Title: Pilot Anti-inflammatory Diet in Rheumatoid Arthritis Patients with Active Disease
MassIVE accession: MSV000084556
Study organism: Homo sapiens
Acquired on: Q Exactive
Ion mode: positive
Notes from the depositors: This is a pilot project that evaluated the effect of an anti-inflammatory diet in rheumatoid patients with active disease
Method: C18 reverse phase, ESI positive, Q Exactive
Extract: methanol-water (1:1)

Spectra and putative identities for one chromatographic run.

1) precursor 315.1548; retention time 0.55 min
(81.034 12%) "C5H5O+" | (85.040 14%) "C3H5N2O+" | (86.097 20%) "C5H12N+" | (97.029 9%) "C5H5O2+" | (108.045 42%) "C6H6NO+" | (138.055 10%) "C7H8NO2+ (loss of C7H15NO4)" | (140.071 20%) "C7H10NO2+ (loss of C7H13NO4)" | (153.066 9%) "C7H9N2O2+ (loss of C7H14O4)" | (156.066 14%) "C7H10NO3+ (loss of C7H13NO3)" | (164.107 10%) "C10H14NO+ (loss of C4H9NO5)" | (221.129 79%) "C12H17N2O2+ (loss of C2H6O4)" | (267.134 100%) "C13H19N2O4+ (loss of CH4O2)" | (297.144 12%) "C14H21N2O5+ (loss of H2O)" | (315.155 12%) "C14H23N2O6+ precursor"
Result: Formula only (level 4): C14H22N2O6, [M+H]+.

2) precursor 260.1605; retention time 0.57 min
(83.061 45%) "C4H7N2+ (loss of C7H15NO4)" | (84.045 35%) "C4H6NO+ (loss of C7H16N2O3)" | (86.097 54%) "C5H12N+ (loss of C6H10N2O4)" | (101.072 4%) "C4H9N2O+ (loss of C7H13NO3)" | (129.066 8%) "C5H9N2O2+ (loss of C6H13NO2)" | (132.102 48%) "C6H14NO2+ (loss of C5H8N2O2)" | (141.066 6%) "C6H9N2O2+ (loss of C5H13NO2)" | (196.145 19%) | (197.129 56%) "C10H17N2O2+ (loss of CH5NO2)" | (225.123 5%) | (242.150 100%) "C11H20N3O3+ (loss of H2O)" | (243.134 40%) "C11H19N2O4+ (loss of NH3)" | (260.160 4%) "C11H22N3O4+ precursor"
Result: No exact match. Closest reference: gamma-Glutamylleucine, CC(C)CC(NC(=O)CCC(N)C(=O)O)C(=O)O ([M+H]+ 261.1445), shifted by -0.9840 (+HN -O). Formula C11H21N3O4, [M+H]+. Treat the relationship as a lead only.

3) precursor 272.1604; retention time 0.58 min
(70.066 26%) "C4H8N+" | (72.081 11%) "C4H10N+" | (116.071 100%) "C5H10NO2+ (loss of C7H12N2O2)" | (129.102 35%) "C6H13N2O+ (loss of C6H9NO3)" | (142.814 4%) | (157.097 5%) "C7H13N2O2+ (loss of C5H9NO2)" | (175.120 4%) | (175.891 3%) | (219.828 4%)
Result: C12H22N3O4+; most likely C12H21N3O4 as [M+H]+. No structure assigned. Confidence 0.99.
Structure candidates for C12H21N3O4 [M+H]+, most likely first: 0.08 Val-Gly-Pro, CC(C)C(N)C(=O)NCC(=O)N1CCCC1C(=O)O; 0.08 Gly-Val-Pro, CC(C)C(NC(=O)CN)C(=O)N1CCCC1C(=O)O; 0.84 other

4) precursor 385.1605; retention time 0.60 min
(91.055 7%) "C7H7+" | (120.081 53%) "C8H10N+" | (154.050 24%) "C7H8NO3+" | (171.080 12%) "C12H11O+" | (198.091 31%) "C13H12NO+ (loss of C4H13NO7)" | (223.108 18%) "C11H15N2O3+ (loss of C6H10O5)" | (228.102 5%) "C14H14NO2+ (loss of C3H11NO6)" | (264.122 6%) | (283.107 6%) "C16H15N2O3+ (loss of CH10O5)" | (301.118 100%) "C16H17N2O4+ (loss of CH8O4)" | (313.119 6%) "C17H17N2O4+ (loss of H8O4)" | (331.128 17%) "C17H19N2O5+ (loss of 3 H2O)" | (349.139 27%) "C17H21N2O6+ (loss of 2 H2O)" | (367.151 9%) "C17H23N2O7+ (loss of H2O)"
Result: C17H25N2O8+; most likely C17H24N2O8 as [M+H]+. No structure assigned. Likely class: Carboxylic acids and derivatives. Confidence 0.99.
Structure candidates for C17H24N2O8 [M+H]+, most likely first: 0.09 O=C(O)CNC(=O)C(Cc1ccccc1)NCC(=O)C(O)C(O)C(O)CO (in silico); 0.06 O=C(O)CNC(=O)C(Cc1ccccc1)NCC1(O)OC(CO)C(O)C1O (in silico); 0.85 other

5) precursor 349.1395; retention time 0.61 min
(130.065 29%) "C9H8N+" | (144.081 19%) "C10H10N+" | (154.051 15%) "C7H8NO3+ (loss of C10H13NO3)" | (170.060 17%) "C11H8NO+ (loss of C6H13NO5)" | (171.081 17%) "C12H11O+ (loss of C5H10N2O5)" | (195.092 11%) "C13H11N2+ (loss of C4H10O6)" | (198.092 24%) "C13H12NO+ (loss of C4H9NO5)" | (210.091 66%) "C14H12NO+ (loss of C3H9NO5)" | (258.114 13%) "C15H16NO3+ (loss of C2H5NO3)" | (276.123 39%) "C15H18NO4+ (loss of C2H3NO2)" | (285.124 9%) "C16H17N2O3+ (loss of CH2O2 + H2O)" | (301.118 36%) "C16H17N2O4+ (loss of CH4O2)" | (331.129 100%) "C17H19N2O5+ (loss of H2O)" | (349.141 30%) "C17H21N2O6+ precursor"
Result: Ion formula C17H21N2O6+; adduct and structure open. Confidence 0.98.

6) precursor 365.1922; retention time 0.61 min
(86.097 4%) | (122.060 27%) "C7H8NO+" | (132.102 7%) "C6H14NO2+" | (152.071 6%) "C8H10NO2+" | (154.086 8%) "C8H12NO2+" | (170.082 4%) "C8H12NO3+ (loss of C7H17NO5)" | (188.091 7%) "C8H14NO4+ (loss of C7H15NO4)" | (203.139 10%) "C9H19N2O3+ (loss of C6H10O5)" | (210.112 10%) | (235.144 16%) "C13H19N2O2+ (loss of C2H10O6)" | (281.149 100%) "C14H21N2O4+ (loss of CH8O4)" | (311.159 13%) "C15H23N2O5+ (loss of 3 H2O)" | (329.170 13%) | (347.182 6%) "C15H27N2O7+ (loss of H2O)"
Result: C15H29N2O8+; most likely C15H28N2O8 as [M+H]+. No structure assigned. Likely class: Carboxylic acids and derivatives. Confidence 0.97.

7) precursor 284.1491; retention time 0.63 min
(105.070 37%) "C8H9+ (loss of C6H13NO5)" | (134.097 26%) "C9H12N+ (loss of C5H10O5)" | (170.104 3%) | (248.128 10%) "C14H18NO3+ (loss of 2 H2O)" | (266.139 100%) "C14H20NO4+ (loss of H2O)" | (278.908 3%) | (284.148 4%) "C14H22NO5+ precursor"
Result: C14H22NO5+; most likely C14H21NO5 as [M+H]+. No structure assigned. Confidence 0.97.
Structure candidates for C14H21NO5 [M+H]+, most likely first: 0.14 3,4,5,6-tetrahydroxy-2-(2-phenylethylamino)hexanal, O=CC(NCCc1ccccc1)C(O)C(O)C(O)CO; 0.05 OCC1OC(O)(CNCCc2ccccc2)C(O)C1O (in silico); 0.05 OC1COC(O)(CNCCc2ccccc2)C(O)C1O (in silico); 0.03 OCC1(O)OC(CNCCc2ccccc2)C(O)C1O; 0.73 other

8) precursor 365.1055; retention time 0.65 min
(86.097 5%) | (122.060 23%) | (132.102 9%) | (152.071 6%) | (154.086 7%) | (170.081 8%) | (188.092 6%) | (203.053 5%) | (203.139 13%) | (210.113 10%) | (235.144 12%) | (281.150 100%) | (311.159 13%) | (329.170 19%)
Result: No confident match or formula.

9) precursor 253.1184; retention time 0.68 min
(60.045 68%) "C2H6NO+ (loss of C10H11NO3)" | (87.056 5%) "C3H7N2O+ (loss of C9H10O3)" | (120.081 83%) "C8H10N+ (loss of C4H7NO4)" | (162.092 5%) "C10H12NO+ (loss of C2H5NO3)" | (166.086 100%) "C9H12NO2+ (loss of C3H5NO2)" | (207.113 24%) "C11H15N2O2+ (loss of CH2O2)" | (235.108 5%) "C12H15N2O3+ (loss of H2O)" | (253.118 16%) "C12H17N2O4+ precursor"
Result: [M+H]+ of C12H16N2O4. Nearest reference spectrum Ser-phe, NC(CO)C(=O)NC(Cc1ccccc1)C(=O)O; the fit is partial, so an isomer is as likely. Compound class: Organic acids and derivatives / Carboxylic acids and derivatives.

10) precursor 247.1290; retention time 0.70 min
(86.097 100%) "C5H12N+ (loss of C5H7NO5)" | (88.040 65%) "C3H6NO2+ (loss of C7H13NO3)" | (110.024 9%) "C5H4NO2+ (loss of C5H15NO3)" | (132.102 84%) "C6H14NO2+ (loss of C4H5NO3)" | (141.102 42%) "C7H13N2O+ (loss of C3H6O4)" | (156.102 9%) "C8H14NO2+ (loss of C2H5NO3)" | (166.087 37%) "C9H12NO2+ (loss of CH7NO3)" | (183.113 15%) "C9H15N2O2+ (loss of CH2O2 + H2O)" | (184.097 11%) "C9H14NO3+ (loss of CH5NO2)" | (187.108 21%) "C8H15N2O3+ (loss of C2H4O2)" | (201.124 71%) "C9H17N2O3+ (loss of CH2O2)" | (212.092 32%) "C10H14NO4+ (loss of H2O + NH3)" | (229.118 10%) "C10H17N2O4+ (loss of H2O)" | (247.129 10%) "C10H19N2O5+ precursor"
Result: C10H18N2O5, seen as [M+H]+. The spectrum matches aspartylleucine, CC(C)CC(NC(=O)C(N)CC(=O)O)C(=O)O (MSI level 2). Isomers are not excluded. (Carboxylic acids and derivatives)

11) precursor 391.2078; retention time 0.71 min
(86.097 15%) "C5H12N+" | (116.071 29%) "C5H10NO2+" | (164.107 24%) "C10H14NO+" | (194.082 8%) "C10H12NO3+ (loss of C7H19NO5)" | (194.118 8%) "C11H16NO2+ (loss of C6H15NO6)" | (212.128 16%) "C11H18NO3+ (loss of C6H13NO5)" | (229.155 18%) "C11H21N2O3+ (loss of C6H10O5)" | (230.139 94%) "C11H20NO4+ (loss of C6H11NO4)" | (242.102 8%) "C11H16NO5+ (loss of C6H15NO3)" | (307.165 92%) "C16H23N2O4+ (loss of CH8O4)" | (337.175 9%) "C17H25N2O5+ (loss of 3 H2O)" | (355.186 100%) "C17H27N2O6+ (loss of 2 H2O)" | (373.197 27%) "C17H29N2O7+ (loss of H2O)" | (391.207 11%) "C17H31N2O8+ precursor"
Result: C17H31N2O8+; most likely C17H30N2O8 as [M+H]+. No structure assigned. Likely class: Carboxylic acids and derivatives. Confidence 0.99.
Structure candidates for C17H30N2O8 [M+H]+, most likely first: 0.15 CC(C)CC(NCC(=O)C(O)C(O)C(O)CO)C(=O)N1CCCC1C(=O)O (in silico); 0.85 other

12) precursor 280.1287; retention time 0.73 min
(70.030 11%) | (87.056 28%) "C3H7N2O+ (loss of C10H11NO3)" | (91.055 13%) "C7H7+ benzyl/tropylium" | (116.071 29%) | (120.081 50%) "C8H10N+ phenylalanine immonium" | (131.050 11%) "C9H7O+ (loss of C4H11N3O3)" | (166.086 28%) "C9H12NO2+ (*NC(Cc1ccccc1)C(=O)O)" | (175.087 55%) "C10H11N2O+ (loss of C3H7NO3)" | (182.060 10%) "C12H8NO+ (loss of CH10N2O3)" | (200.071 100%) "C12H10NO2+ (loss of CH8N2O2)" | (221.092 46%) "C11H13N2O3+ (*C(N)C(=O)NC(Cc1ccccc1)C(=O)O)" | (234.124 13%) "C12H16N3O2+ (loss of CH2O2)" | (246.076 60%) | (263.103 15%) "C13H15N2O4+ (loss of NH3)"
Result: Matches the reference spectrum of asparaginyl-phenylalanine. Formula C13H17N3O4, ion [M+H]+, structure NC(=O)CC(N)C(=O)NC(Cc1ccccc1)C(=O)O. Belongs to Organic acids and derivatives / Carboxylic acids and derivatives.

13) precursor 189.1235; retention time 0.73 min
(86.097 100%) "C5H12N+ (loss of C3H5NO3)" | (132.102 76%) "C6H14NO2+ (loss of C2H3NO)" | (143.118 45%) "C7H15N2O+ (loss of CH2O2)" | (189.125 4%) "C8H17N2O3+ precursor"
Result: C8H17N2O3+; most likely C8H16N2O3 as [M+H]+. No structure assigned. Likely class: Carboxylic acids and derivatives. Confidence 0.98.
Structure candidates for C8H16N2O3 [M+H]+, most likely first: 0.16 Gly-Ile, CCC(C)C(NC(=O)CN)C(=O)O; 0.12 Gly-Leu, CC(C)CC(NC(=O)CN)C(=O)O; 0.72 other

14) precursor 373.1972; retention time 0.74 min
(86.097 25%) "C5H12N+" | (96.045 14%) "C5H6NO+" | (116.071 43%) "C5H10NO2+" | (164.107 29%) "C10H14NO+" | (184.097 13%) "C9H14NO3+ (loss of C8H15NO4)" | (194.118 12%) "C11H16NO2+ (loss of C6H13NO5)" | (212.129 22%) "C11H18NO3+ (loss of C6H11NO4)" | (229.154 21%) "C11H21N2O3+ (loss of C6H8O4)" | (230.139 100%) "C11H20NO4+ (loss of C6H9NO3)" | (242.103 11%) "C11H16NO5+ (loss of C6H13NO2)" | (307.165 91%) "C16H23N2O4+ (loss of CH6O3)" | (337.176 8%) "C17H25N2O5+ (loss of 2 H2O)" | (355.187 61%) "C17H27N2O6+ (loss of H2O)" | (373.197 20%) "C17H29N2O7+ precursor"
Result: Ion formula C17H29N2O7+; adduct and structure open. Likely class: Carboxylic acids and derivatives. Confidence 0.99. Co-elutes with 11, which gives this ion as a fragment: possibly formed in the source.

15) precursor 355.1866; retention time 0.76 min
(69.070 10%) "C5H9+" | (70.066 11%) "C4H8N+" | (96.045 25%) "C5H6NO+" | (164.107 79%) "C10H14NO+ (loss of C7H13NO5)" | (184.098 9%) "C9H14NO3+ (loss of C8H13NO3)" | (194.081 17%) "C10H12NO3+ (loss of C7H15NO3)" | (194.118 24%) "C11H16NO2+ (loss of C6H11NO4)" | (212.128 24%) "C11H18NO3+ (loss of C6H9NO3)" | (213.138 9%) "C14H17N2+ (loss of C3H10O6)" | (284.767 8%) | (307.166 100%) "C16H23N2O4+ (loss of CH4O2)" | (337.175 11%) "C17H25N2O5+ (loss of H2O)" | (338.337 9%) | (355.186 56%) "C17H27N2O6+ precursor"
Result: Ion formula C17H27N2O6+; adduct and structure open. Confidence 0.91. Co-elutes with 11, which gives this ion as a fragment: possibly formed in the source.

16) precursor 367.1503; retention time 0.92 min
(130.065 19%) "C9H8N+" | (144.081 36%) "C10H10N+" | (146.060 37%) "C9H8NO+" | (156.081 33%) "C11H10N+" | (183.092 18%) "C12H11N2+ (loss of C5H12O7)" | (188.071 91%) "C11H10NO2+ (loss of C6H13NO5)" | (202.087 16%) "C12H12NO2+ (loss of C5H11NO5)" | (229.097 100%) "C13H13N2O2+ (loss of C4H10O5)" | (230.081 20%) "C13H12NO3+ (loss of C4H11NO4)" | (258.113 26%) "C15H16NO3+ (loss of C2H7NO4)" | (276.123 17%) "C15H18NO4+ (loss of C2H5NO3)" | (331.129 20%) | (332.113 44%) "C17H18NO6+ (loss of H2O + NH3)" | (349.139 49%)
Result: Tentative: 1-beta-D-Glucopyranosyl-L-tryptophan (C17H22N2O7, [M+H]+), NC(Cc1cn(C2OC(CO)C(O)C(O)C2O)c2ccccc12)C(=O)O, or a close isomer. (Nucleosides, nucleotides, and analogues > Nucleoside and nucleotide analogues)

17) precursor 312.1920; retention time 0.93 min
(70.066 78%) "C4H8N+ pyrrolinium (proline/pyrrolidine immonium)" | (72.081 15%) "C4H10N+ valine immonium" | (98.061 6%) | (116.071 17%) "C5H10NO2+ (*N1CCCC1C(=O)O)" | (126.056 4%) | (169.134 38%) "C9H17N2O+ (*C1CCCN1C(=O)C(N)C(C)C)" | (197.129 38%) "C10H17N2O2+ (*C(=O)C1CCCN1C(=O)C(N)C(C)C)" | (213.123 100%) "C10H17N2O3+ (*N1CCCC1C(=O)N1CCCC1C(=O)O)" | (312.192 11%) "C15H26N3O4+ precursor"
Result: Neutral formula C15H25N3O4 ([M+H]+); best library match Val-pro-pro, SMILES CC(C)C(N)C(=O)N1CCCC1C(=O)N1CCCC1C(=O)O. Stereochemistry is not determined. (Polypeptides)

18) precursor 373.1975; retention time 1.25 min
(81.034 8%) "C5H5O+" | (86.097 29%) "C5H12N+" | (116.071 61%) "C5H10NO2+" | (164.107 37%) "C10H14NO+" | (184.098 7%) "C9H14NO3+ (loss of C8H15NO4)" | (194.118 8%) "C11H16NO2+ (loss of C6H13NO5)" | (212.128 22%) "C11H18NO3+ (loss of C6H11NO4)" | (229.155 30%) "C11H21N2O3+ (loss of C6H8O4)" | (230.139 94%) "C11H20NO4+ (loss of C6H9NO3)" | (242.102 17%) "C11H16NO5+ (loss of C6H13NO2)" | (307.165 100%) "C16H23N2O4+ (loss of CH6O3)" | (337.176 12%) "C17H25N2O5+ (loss of 2 H2O)" | (355.186 84%) "C17H27N2O6+ (loss of H2O)" | (373.196 25%) "C17H29N2O7+ precursor"
Result: Ion formula C17H29N2O7+; adduct and structure open. Likely class: Carboxylic acids and derivatives. Confidence 0.99.

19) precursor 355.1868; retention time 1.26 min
(59.909 5%) | (77.108 6%) | (81.034 8%) "C5H5O+" | (96.045 19%) "C5H6NO+" | (97.028 10%) "C5H5O2+" | (116.071 10%) "C5H10NO2+" | (164.107 51%) "C10H14NO+ (loss of C7H13NO5)" | (184.097 16%) "C9H14NO3+ (loss of C8H13NO3)" | (194.082 8%) "C10H12NO3+ (loss of C7H15NO3)" | (194.118 7%) "C11H16NO2+ (loss of C6H11NO4)" | (212.128 21%) "C11H18NO3+ (loss of C6H9NO3)" | (242.103 7%) "C11H16NO5+ (loss of C6H11NO)" | (307.165 100%) "C16H23N2O4+ (loss of CH4O2)" | (355.187 28%) "C17H27N2O6+ precursor"
Result: Ion formula C17H27N2O6+; adduct and structure open. Confidence 0.91.
Structure candidates for C17H26N2O6 [M+H]+, most likely first: 0.10 CC(CC(C)C(=O)N1CCCC1C(=O)O)C(=O)N1CCCC1C(=O)O; 0.06 CC(C)CC1C(=O)N2CCCC2C2(O)OC(C(=O)O)(C(C)C)C(=O)N12; 0.84 other

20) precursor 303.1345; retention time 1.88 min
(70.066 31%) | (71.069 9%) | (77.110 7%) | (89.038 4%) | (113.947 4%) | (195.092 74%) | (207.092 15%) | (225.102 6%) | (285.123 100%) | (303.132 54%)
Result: No confident match or formula.

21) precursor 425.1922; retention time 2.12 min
(70.066 8%) "C4H8N+" | (91.055 7%) "C7H7+" | (116.071 42%) "C5H10NO2+" | (120.081 22%) "C8H10N+" | (171.081 9%) "C12H11O+" | (198.092 28%) "C13H12NO+" | (244.097 8%) "C14H14NO3+ (loss of C6H15NO5)" | (246.112 14%) "C14H16NO3+ (loss of C6H13NO5)" | (263.139 25%) "C14H19N2O3+ (loss of C6H10O5)" | (264.123 43%) "C14H18NO4+ (loss of C6H11NO4)" | (341.150 100%) "C19H21N2O4+ (loss of CH8O4)" | (371.162 9%) "C20H23N2O5+ (loss of 3 H2O)" | (389.171 96%) "C20H25N2O6+ (loss of 2 H2O)" | (407.181 16%) "C20H27N2O7+ (loss of H2O)"
Result: C20H29N2O8+; most likely C20H28N2O8 as [M+H]+. No structure assigned. Likely class: Carboxylic acids and derivatives. Confidence 0.96.
Structure candidates for C20H28N2O8 [M+H]+, most likely first: 0.13 O=C(CNC(Cc1ccccc1)C(=O)N1CCCC1C(=O)O)C(O)C(O)C(O)CO (in silico); 0.04 O=C(O)C1CCCN1C(=O)C(Cc1ccccc1)NCC1(O)OC(CO)C(O)C1O (in silico); 0.83 other

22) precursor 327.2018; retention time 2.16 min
(77.110 3%) | (87.045 4%) "C4H7O2+" | (89.060 100%) "C4H9O2+ (*CCOCCO)" | (133.086 57%) "C6H13O3+ (*CCOCCOCCO)" | (177.113 10%) "C8H17O4+ (*CCOCCOCCOCCO)" | (327.201 7%) "C14H31O8+ precursor"
Result: C14H30O8, seen as [M+H]+; assigned to heptaethylene glycol, OCCOCCOCCOCCOCCOCCOCCO. Likely class: Organooxygen compounds. Confidence 0.97.
Structure candidates for C14H30O8 [M+H]+, most likely first: 0.97 heptaethylene glycol, OCCOCCOCCOCCOCCOCCOCCO; 0.03 other

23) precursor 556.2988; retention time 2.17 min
(70.066 34%) "C4H8N+" | (72.082 19%) "C4H10N+" | (74.061 7%) "C3H8NO+" | (116.071 11%) "C5H10NO2+" | (209.092 10%) "C10H13N2O3+" | (213.124 100%) "C10H17N2O3+" | (227.103 16%) "C10H15N2O4+" | (253.753 3%) | (326.172 8%) "C15H24N3O5+"
Result: C25H42N5O9+; most likely C25H41N5O9 as [M+H]+. No structure assigned. Likely class: Polypeptides. Confidence 0.98.
Structure candidates for C25H41N5O9 [M+H]+, most likely first: 0.20 CC(=O)NC(C(=O)NC(C(=O)NC(C(=O)N1CCCC1C(=O)N1CCCC1C(=O)O)C(C)C)C(C)O)C(C)O (in silico); 0.80 other

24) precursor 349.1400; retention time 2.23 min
(180.081 7%) "C13H10N+ (loss of C4H11NO6)" | (188.071 6%) "C11H10NO2+ (loss of C6H11NO4)" | (208.076 19%) "C14H10NO+ (loss of C3H11NO5)" | (210.091 6%) "C14H12NO+ (loss of C3H9NO5)" | (212.108 6%) "C14H14NO+ (loss of C3H7NO5)" | (230.118 8%) "C14H16NO2+ (loss of C3H5NO4)" | (243.077 10%) "C13H11N2O3+ (loss of C4H10O3)" | (254.081 47%) "C15H12NO3+ (loss of C2H9NO3)" | (271.107 18%) "C15H15N2O3+ (loss of C2H6O3)" | (285.123 11%) "C16H17N2O3+ (loss of CH2O2 + H2O)" | (286.107 6%) "C16H16NO4+ (loss of CH5NO2)" | (331.129 100%) "C17H19N2O5+ (loss of H2O)" | (331.168 6%) | (349.142 7%) "C17H21N2O6+ precursor"
Result: C17H21N2O6+; most likely C17H20N2O6 as [M+H]+. No structure assigned. Confidence 0.94.

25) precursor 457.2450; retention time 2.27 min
(70.066 100%) "C4H8N+" | (77.111 11%) | (102.874 6%) | (116.071 8%) "C5H10NO2+" | (120.081 25%) "C8H10N+" | (125.026 6%) | (169.115 6%) | (213.124 45%) "C10H17N2O3+" | (217.134 31%) "C13H17N2O+" | (245.128 24%) "C14H17N2O2+" | (310.176 10%) "C15H24N3O4+ (loss of C9H9NO)" | (417.705 7%) | (457.247 7%) "C24H33N4O5+ precursor"
Result: C24H33N4O5+; most likely C24H32N4O5 as [M+H]+. No structure assigned. Likely class: Polypeptides. Confidence 0.94.
Structure candidates for C24H32N4O5 [M+H]+, most likely first: 0.11 O=C(NC(Cc1ccccc1)C(=O)N1CCCC1C(=O)N1CCCC1C(=O)O)C1CCCN1 (in silico); 0.06 NC(Cc1ccccc1)C(=O)N1CCCC1C(=O)N1CCCC1C(=O)N1CCCC1C(=O)O (in silico); 0.83 other

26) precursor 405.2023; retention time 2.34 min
(86.097 11%) "C5H12N+" | (96.045 44%) "C5H6NO+" | (126.056 7%) "C6H8NO2+" | (164.107 87%) "C10H14NO+" | (168.103 7%) "C9H14NO2+" | (194.117 18%) "C11H16NO2+" | (196.133 26%) "C11H18NO2+" | (198.092 10%) "C13H12NO+" | (212.129 22%) "C11H18NO3+ (loss of C10H11NO3)" | (244.096 24%) "C14H14NO3+ (loss of C7H15NO3)" | (292.118 15%) "C15H18NO5+ (loss of C6H11NO)" | (357.181 100%) "C20H25N2O4+ (loss of CH4O2)" | (387.192 23%) "C21H27N2O5+ (loss of H2O)" | (405.203 17%) "C21H29N2O6+ precursor"
Result: Ion formula C21H29N2O6+; adduct and structure open. Confidence 0.98.

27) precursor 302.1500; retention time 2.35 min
(70.066 22%) | (114.055 23%) | (116.071 21%) | (130.065 11%) | (132.081 23%) "C9H10N+ (loss of C7H10N2O3)" | (144.081 16%) "C10H10N+ (loss of C6H10N2O3)" | (159.092 100%) "C10H11N2+ (loss of C6H9NO3)" | (170.060 26%) "C11H8NO+ (loss of C5H12N2O2)" | (171.076 6%) | (172.076 6%) | (257.128 4%) "C15H17N2O2+ (loss of CH3NO)" | (284.111 5%) | (285.123 51%) "C16H17N2O3+ (loss of NH3)" | (302.150 7%) "C16H20N3O3+ precursor"
Result: Level 3: C16H19N3O3 | [M+H]+ | trp-pro or isomer | NC(Cc1c[nH]c2ccccc12)C(=O)N1CCCC1C(=O)O. Class: Organic acids and derivatives / Carboxylic acids and derivatives.

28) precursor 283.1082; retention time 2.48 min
(73.004 3%) | (185.071 13%) "C11H9N2O+ (loss of C5H6O2)" | (211.086 19%) "C13H11N2O+ (loss of C3H4O2)" | (213.066 4%) "C12H9N2O2+ (loss of C4H6O)" | (235.089 4%) | (237.103 3%) "C15H13N2O+ (loss of CH2O2)" | (239.082 14%) "C14H11N2O2+ (loss of C2H4O)" | (247.087 11%) "C16H11N2O+ (loss of 2 H2O)" | (250.982 3%) | (283.108 100%) "C16H15N2O3+ precursor"
Result: Ion formula C16H15N2O3+; adduct and structure open. Confidence 1.00.

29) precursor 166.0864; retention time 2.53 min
(120.081 100%) "C8H10N+ (loss of CH2O2)" | (124.087 27%) | (131.049 4%) | (142.967 6%) | (148.047 4%) | (166.086 4%) "C9H12NO2+ precursor"
Result: Ion formula C9H12NO2+; adduct and structure open. Likely class: Carboxylic acids and derivatives. Possibly formed in the source. Confidence 1.00.

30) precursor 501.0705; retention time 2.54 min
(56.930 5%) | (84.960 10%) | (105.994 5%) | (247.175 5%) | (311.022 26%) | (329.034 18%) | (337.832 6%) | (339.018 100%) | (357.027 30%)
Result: Unknown.

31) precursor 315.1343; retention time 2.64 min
(185.070 4%) "C11H9N2O+ (loss of C6H10O3)" | (211.086 11%) "C13H11N2O+ (loss of C4H8O3)" | (239.081 14%) "C14H11N2O2+ (loss of C3H8O2)" | (247.086 8%) "C16H11N2O+ (loss of CH8O3)" | (265.097 4%) | (283.108 100%) "C16H15N2O3+ (loss of CH4O)" | (308.366 3%)
Result: C17H19N2O4+; most likely C17H18N2O4 as [M+H]+. No structure assigned. Likely class: Harmala alkaloids. Confidence 0.99.
Structure candidates for C17H18N2O4 [M+H]+, most likely first: 0.18 COC(CC(=O)c1nccc2c1[nH]c1ccccc12)C(O)CO (in silico); 0.82 other

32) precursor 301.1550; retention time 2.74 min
(69.070 5%) "C5H9+" | (74.024 13%) "C2H4NO2+" | (86.097 22%) "C5H12N+" | (112.076 5%) "C6H10NO+ (loss of C11H11NO2)" | (130.065 35%) "C9H8N+ (loss of C8H13NO3)" | (130.086 12%) "C6H12NO2+ (loss of C11H9NO)" | (137.001 4%) | (144.081 100%) "C10H10N+ (loss of C7H11NO3)" | (160.076 6%) "C10H10NO+ (loss of C7H11NO2)" | (170.060 35%) "C11H8NO+ (loss of C6H13NO2)" | (283.108 10%) | (301.155 26%) "C17H21N2O3+ precursor"
Result: Ion formula C17H21N2O3+; adduct and structure open. Confidence 0.99.

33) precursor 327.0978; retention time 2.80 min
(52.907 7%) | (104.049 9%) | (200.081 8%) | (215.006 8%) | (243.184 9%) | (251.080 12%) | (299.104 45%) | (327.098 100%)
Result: Unknown.
